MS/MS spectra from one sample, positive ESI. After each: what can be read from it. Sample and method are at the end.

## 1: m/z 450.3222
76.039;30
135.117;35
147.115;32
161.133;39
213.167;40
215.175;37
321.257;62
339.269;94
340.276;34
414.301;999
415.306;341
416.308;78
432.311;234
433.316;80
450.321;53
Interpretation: Glycoursodeoxycholic acid, CC(CCC(=O)NCC(=O)O)C1CCC2C3C(O)CC4CC(O)CCC4(C)C3CCC12C or a close isomer (C26H43NO5, [M+H]+). Class: Steroids and steroid derivatives. Estimated probability 0.98. It comes off at 5.7 min.
Assigned peaks: m/z 321.257 C24H33+; m/z 339.269 C24H35O+; m/z 414.301 C26H40NO3+; m/z 432.311 C26H42NO4+; m/z 450.321 precursor

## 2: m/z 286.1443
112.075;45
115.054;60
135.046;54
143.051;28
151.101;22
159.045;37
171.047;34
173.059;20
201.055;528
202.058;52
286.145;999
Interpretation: [M+H]+ of Piperine (C17H19NO3); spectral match. O=C(C=CC=Cc1ccc2c(c1)OCO2)N1CCCCC1 Stereochemistry is not determined. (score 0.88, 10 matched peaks). It comes off at 5.7 min.
Assigned peaks: m/z 115.054 C9H7+; m/z 159.045 C10H7O2+; m/z 201.055 C12H9O3+ (*C(=O)C=CC=Cc1ccc2c(c1)OCO2); m/z 286.145 precursor

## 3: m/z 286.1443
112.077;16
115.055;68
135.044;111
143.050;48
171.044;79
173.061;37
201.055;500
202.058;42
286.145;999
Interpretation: Neutral formula C17H19NO3 ([M+H]+); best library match Piperine, SMILES O=C(C=CC=Cc1ccc2c(c1)OCO2)N1CCCCC1. Stereochemistry is not determined. (Alkaloids and derivatives). It comes off at 5.8 min.
Assigned peaks: m/z 112.077 C6H10NO+ (*C(=O)N1CCCCC1); m/z 115.055 C9H7+; m/z 135.044 C8H7O2+; m/z 143.050 C10H7O+; m/z 171.044 C11H7O2+; m/z 201.055 C12H9O3+ (*C(=O)C=CC=Cc1ccc2c(c1)OCO2); m/z 286.145 precursor

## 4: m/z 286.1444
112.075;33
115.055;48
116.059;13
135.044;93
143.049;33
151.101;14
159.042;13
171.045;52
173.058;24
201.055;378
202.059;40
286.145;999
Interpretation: Putatively Piperine (C17H19NO3, [M+H]+): O=C(C=CC=Cc1ccc2c(c1)OCO2)N1CCCCC1 A positional isomer or stereoisomer could give the same spectrum. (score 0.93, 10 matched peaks). It comes off at 5.8 min.
Assigned peaks: m/z 112.075 C6H10NO+ (*C(=O)N1CCCCC1); m/z 115.055 C9H7+; m/z 135.044 C8H7O2+; m/z 143.049 C10H7O+; m/z 171.045 C11H7O2+; m/z 201.055 C12H9O3+ (*C(=O)C=CC=Cc1ccc2c(c1)OCO2); m/z 286.145 precursor

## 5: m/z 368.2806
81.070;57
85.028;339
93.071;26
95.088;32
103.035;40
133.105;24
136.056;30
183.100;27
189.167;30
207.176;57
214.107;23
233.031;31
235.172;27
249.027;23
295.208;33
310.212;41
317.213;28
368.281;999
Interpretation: The ion is C21H38NO4+. Class: Fatty Acyls. Estimated probability 0.98. It comes off at 5.8 min.
Assigned peaks: m/z 81.070 C6H9+; m/z 85.028 C4H5O2+; m/z 93.071 C7H9+; m/z 207.176 C14H23O+; m/z 214.107 C10H16NO4+; m/z 368.281 precursor

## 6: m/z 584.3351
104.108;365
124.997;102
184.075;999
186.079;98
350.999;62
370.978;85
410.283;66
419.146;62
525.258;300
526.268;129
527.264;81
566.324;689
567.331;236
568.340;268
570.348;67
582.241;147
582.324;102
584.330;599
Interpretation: Best formula C31H40F3N7O as [M+H]+; not identified further. It comes off at 5.8 min.
Assigned peaks: m/z 104.108 C5H14NO+; m/z 124.997 C2F3N2O+; m/z 525.258 C28H32F3N6O+; m/z 526.268 C28H33F3N6O+•; m/z 566.324 C31H39F3N7+; m/z 567.331 C31H40F3N7+•; m/z 584.330 precursor

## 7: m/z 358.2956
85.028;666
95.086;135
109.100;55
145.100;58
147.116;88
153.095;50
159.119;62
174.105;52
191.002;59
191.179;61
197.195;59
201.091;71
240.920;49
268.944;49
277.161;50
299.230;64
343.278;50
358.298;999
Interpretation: The ion is C20H40NO4+. Class: Fatty Acyls. Estimated probability 0.95. It comes off at 6.2 min.
Assigned peaks: m/z 85.028 C4H5O2+; m/z 95.086 C7H11+; m/z 109.100 C8H13+; m/z 191.179 C14H23+; m/z 358.298 precursor

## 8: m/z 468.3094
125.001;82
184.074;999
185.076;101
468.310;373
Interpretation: The ion is C22H47NO7P+. Class: Glycerophospholipids. Estimated probability 1.00. It comes off at 6.3 min.
Assigned peaks: m/z 184.074 C5H15NO4P+; m/z 468.310 precursor

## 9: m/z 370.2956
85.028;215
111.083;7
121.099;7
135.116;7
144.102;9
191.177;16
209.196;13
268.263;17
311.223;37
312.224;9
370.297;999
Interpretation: Fragments are those of a acylcarnitine. Mass fits CAR 14:1, C21H39NO4, as [M+H]+. The chain is known only by its carbons and double bonds. It comes off at 6.3 min.
Assigned peaks: m/z 85.028 C4H5O2+; m/z 144.102 C7H14NO2+; m/z 268.263 C17H34NO+; m/z 311.223 C18H31O4+; m/z 370.297 precursor

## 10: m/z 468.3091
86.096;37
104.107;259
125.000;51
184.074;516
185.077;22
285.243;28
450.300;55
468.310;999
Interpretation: Fragments are those of a lysophosphatidylcholine. Mass fits LPC 14:0, C22H46NO7P, as [M+H]+. The spectrum gives chain length, not branching or attachment site. It comes off at 6.4 min.
Assigned peaks: m/z 86.096 C5H12N+; m/z 104.107 C5H14NO+; m/z 125.000 C2H6O4P+; m/z 184.074 C5H15NO4P+; m/z 285.243 C17H33O3+; m/z 450.300 C22H45NO6P+; m/z 468.310 precursor

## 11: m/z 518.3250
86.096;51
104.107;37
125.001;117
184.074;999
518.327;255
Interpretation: LPC 18:3, C26H48NO7P, [M+H]+; lysophosphatidylcholine by its class-specific fragments. The chain is known only by its carbons and double bonds. It comes off at 6.4 min.
Assigned peaks: m/z 86.096 C5H12N+; m/z 125.001 C2H6O4P+; m/z 184.074 C5H15NO4P+; m/z 518.327 precursor

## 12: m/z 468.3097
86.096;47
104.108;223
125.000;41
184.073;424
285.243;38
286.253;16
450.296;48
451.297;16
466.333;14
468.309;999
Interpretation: LPC 14:0, C22H46NO7P, [M+H]+; lysophosphatidylcholine by its class-specific fragments. The spectrum gives chain length, not branching or attachment site. It comes off at 6.5 min.
Assigned peaks: m/z 86.096 C5H12N+; m/z 104.108 C5H14NO+; m/z 125.000 C2H6O4P+; m/z 184.073 C5H15NO4P+; m/z 285.243 C17H33O3+; m/z 468.309 precursor

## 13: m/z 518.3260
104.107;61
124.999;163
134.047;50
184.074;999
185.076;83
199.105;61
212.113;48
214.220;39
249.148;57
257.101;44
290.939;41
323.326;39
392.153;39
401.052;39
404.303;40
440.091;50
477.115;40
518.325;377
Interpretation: LPC 18:3, C26H48NO7P, [M+H]+; lysophosphatidylcholine by its class-specific fragments. It comes off at 6.5 min.
Assigned peaks: m/z 104.107 C5H14NO+; m/z 184.074 C5H15NO4P+; m/z 249.148 C15H21O3+; m/z 518.325 precursor

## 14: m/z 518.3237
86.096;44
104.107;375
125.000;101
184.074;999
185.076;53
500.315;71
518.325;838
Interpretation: lysophosphatidylcholine; LPC 18:3; C26H48NO7P; [M+H]+. The chain is known only by its carbons and double bonds. It comes off at 6.5 min.
Assigned peaks: m/z 86.096 C5H12N+; m/z 104.107 C5H14NO+; m/z 125.000 C2H6O4P+; m/z 184.074 C5H15NO4P+; m/z 500.315 C26H47NO6P+; m/z 518.325 precursor

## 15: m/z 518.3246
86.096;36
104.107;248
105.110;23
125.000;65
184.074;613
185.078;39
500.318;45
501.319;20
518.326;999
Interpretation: [M+H]+ of LPC 18:3, C26H48NO7P (rule-based lipid annotation). The chain is known only by its carbons and double bonds. It comes off at 6.6 min.
Assigned peaks: m/z 86.096 C5H12N+; m/z 104.107 C5H14NO+; m/z 125.000 C2H6O4P+; m/z 184.074 C5H15NO4P+; m/z 518.326 precursor

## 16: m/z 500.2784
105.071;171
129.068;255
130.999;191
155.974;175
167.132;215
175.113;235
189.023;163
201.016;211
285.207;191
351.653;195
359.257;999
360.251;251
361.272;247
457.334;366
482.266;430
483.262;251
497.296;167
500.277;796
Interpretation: LPE 20:5, C25H42NO7P, [M+H]+; lysophosphatidylethanolamine by its class-specific fragments. Double-bond position and branching are not determined. It comes off at 6.6 min.
Assigned peaks: m/z 105.071 C8H9+; m/z 175.113 C12H15O+; m/z 201.016 C4H10O7P+; m/z 285.207 C16H29O4+; m/z 359.257 C23H35O3+; m/z 482.266 C25H41NO6P+; m/z 500.277 precursor

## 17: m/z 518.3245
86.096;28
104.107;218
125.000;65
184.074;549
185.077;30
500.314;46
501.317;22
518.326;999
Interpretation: LPC 18:3, C26H48NO7P, [M+H]+; lysophosphatidylcholine by its class-specific fragments. Double-bond position and branching are not determined. It comes off at 6.6 min.
Assigned peaks: m/z 86.096 C5H12N+; m/z 104.107 C5H14NO+; m/z 125.000 C2H6O4P+; m/z 184.074 C5H15NO4P+; m/z 500.314 C26H47NO6P+; m/z 518.326 precursor

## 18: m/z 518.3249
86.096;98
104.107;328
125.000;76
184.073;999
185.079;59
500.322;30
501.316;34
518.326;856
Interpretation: lysophosphatidylcholine; LPC 18:3; C26H48NO7P; [M+H]+. It comes off at 6.6 min.
Assigned peaks: m/z 86.096 C5H12N+; m/z 104.107 C5H14NO+; m/z 125.000 C2H6O4P+; m/z 184.073 C5H15NO4P+; m/z 518.326 precursor

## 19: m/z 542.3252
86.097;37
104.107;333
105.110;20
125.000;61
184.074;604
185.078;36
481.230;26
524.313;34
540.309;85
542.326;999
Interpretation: LPC 20:5, C28H48NO7P, [M+H]+; lysophosphatidylcholine by its class-specific fragments. Double-bond position and branching are not determined. It comes off at 6.6 min.
Assigned peaks: m/z 86.097 C5H12N+; m/z 104.107 C5H14NO+; m/z 125.000 C2H6O4P+; m/z 184.074 C5H15NO4P+; m/z 524.313 C28H47NO6P+; m/z 542.326 precursor

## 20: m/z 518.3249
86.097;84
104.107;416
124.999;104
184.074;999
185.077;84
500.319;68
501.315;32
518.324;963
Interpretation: lysophosphatidylcholine; LPC 18:3; C26H48NO7P; [M+H]+. Double-bond position and branching are not determined. It comes off at 6.6 min.
Assigned peaks: m/z 86.097 C5H12N+; m/z 104.107 C5H14NO+; m/z 124.999 C2H6O4P+; m/z 184.074 C5H15NO4P+; m/z 518.324 precursor

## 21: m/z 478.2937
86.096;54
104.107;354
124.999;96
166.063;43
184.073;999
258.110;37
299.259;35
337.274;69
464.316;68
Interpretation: The ion is C23H45NO7P+. Class: Glycerophospholipids. Estimated probability 1.00. It comes off at 6.9 min.
Assigned peaks: m/z 86.096 C5H12N+; m/z 104.107 C5H14NO+; m/z 124.999 C2H6O4P+; m/z 166.063 C5H13NO3P+; m/z 184.073 C5H15NO4P+; m/z 337.274 C21H37O3+

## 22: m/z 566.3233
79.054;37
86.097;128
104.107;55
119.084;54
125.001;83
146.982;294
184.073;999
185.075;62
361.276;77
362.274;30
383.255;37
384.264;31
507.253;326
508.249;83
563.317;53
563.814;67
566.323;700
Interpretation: The ion is C28H50NNaO7P+. Class: Glycerophospholipids. Estimated probability 1.00. It comes off at 6.9 min.
Assigned peaks: m/z 86.097 C5H12N+; m/z 104.107 C5H14NO+; m/z 146.982 C2H5NaO4P+; m/z 361.276 C23H37O3+; m/z 566.323 precursor

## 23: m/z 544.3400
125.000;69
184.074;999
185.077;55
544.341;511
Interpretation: [M+H]+ of LPC 20:4, C28H50NO7P (rule-based lipid annotation). Double-bond position and branching are not determined. It comes off at 6.9 min.
Assigned peaks: m/z 125.000 C2H6O4P+; m/z 184.074 C5H15NO4P+; m/z 544.341 precursor

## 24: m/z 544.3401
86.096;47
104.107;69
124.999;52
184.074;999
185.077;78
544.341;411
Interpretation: LPC 20:4, C28H50NO7P, [M+H]+; lysophosphatidylcholine by its class-specific fragments. The chain is known only by its carbons and double bonds. It comes off at 7.0 min.
Assigned peaks: m/z 86.096 C5H12N+; m/z 104.107 C5H14NO+; m/z 124.999 C2H6O4P+; m/z 184.074 C5H15NO4P+

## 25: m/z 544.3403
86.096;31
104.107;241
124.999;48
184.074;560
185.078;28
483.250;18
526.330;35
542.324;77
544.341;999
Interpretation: Lipid: LPC 20:4 (C28H50NO7P, [M+H]+). It comes off at 7.1 min.
Assigned peaks: m/z 86.096 C5H12N+; m/z 104.107 C5H14NO+; m/z 124.999 C2H6O4P+; m/z 184.074 C5H15NO4P+; m/z 526.330 C28H49NO6P+; m/z 544.341 precursor

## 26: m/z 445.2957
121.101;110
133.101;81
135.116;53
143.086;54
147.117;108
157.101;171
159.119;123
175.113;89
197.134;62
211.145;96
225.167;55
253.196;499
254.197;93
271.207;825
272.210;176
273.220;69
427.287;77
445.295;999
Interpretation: C27H41O5+; most likely C27H40O5 as [M+H]+. No structure assigned. Estimated probability 0.95. It comes off at 7.1 min.
Assigned peaks: m/z 121.101 C9H13+; m/z 133.101 C10H13+; m/z 135.116 C10H15+; m/z 143.086 C11H11+; m/z 147.117 C11H15+; m/z 157.101 C12H13+; m/z 175.113 C12H15O+; m/z 253.196 C19H25+; m/z 271.207 C19H27O+; m/z 427.287 C27H39O4+; m/z 445.295 precursor

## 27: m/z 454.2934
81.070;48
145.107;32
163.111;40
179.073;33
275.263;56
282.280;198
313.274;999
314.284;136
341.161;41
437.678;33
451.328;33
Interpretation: Level 3: LPE 16:0 | C21H44NO7P | [M+H]+. Branching and the place of the chain on the backbone are not determined. It comes off at 7.1 min.
Assigned peaks: m/z 81.070 C6H9+; m/z 282.280 C18H36NO+; m/z 313.274 C19H37O3+

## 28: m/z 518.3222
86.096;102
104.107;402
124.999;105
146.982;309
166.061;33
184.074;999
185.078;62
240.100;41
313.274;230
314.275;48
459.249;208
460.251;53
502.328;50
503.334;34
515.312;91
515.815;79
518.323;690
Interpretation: The ion is C24H50NNaO7P+. Class: Glycerophospholipids. Estimated probability 1.00. It comes off at 7.2 min.
Assigned peaks: m/z 86.096 C5H12N+; m/z 104.107 C5H14NO+; m/z 146.982 C2H5NaO4P+; m/z 313.274 C19H37O3+; m/z 459.249 C21H41NaO7P+; m/z 518.323 precursor

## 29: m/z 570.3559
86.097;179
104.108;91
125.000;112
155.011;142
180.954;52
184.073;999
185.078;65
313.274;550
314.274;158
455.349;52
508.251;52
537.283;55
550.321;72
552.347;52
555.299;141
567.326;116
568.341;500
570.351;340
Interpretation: Lipid: LPC 22:5 (C30H52NO7P, [M+H]+). The chain is known only by its carbons and double bonds. It comes off at 7.2 min.
Assigned peaks: m/z 86.097 C5H12N+; m/z 104.108 C5H14NO+; m/z 125.000 C2H6O4P+; m/z 155.011 C3H8O5P+; m/z 180.954 C3H2O7P+; m/z 184.073 C5H15NO4P+; m/z 313.274 C19H37O3+; m/z 552.347 C30H51NO6P+; m/z 570.351 precursor

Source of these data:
Organism or sample type: Homo sapiens
Mass spectrometer: maXis 4G
Preparation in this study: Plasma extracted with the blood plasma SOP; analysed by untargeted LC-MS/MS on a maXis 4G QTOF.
Clinical group: healthy
Material: blood plasma
Data set: Nobel twin study blood plasma
Repository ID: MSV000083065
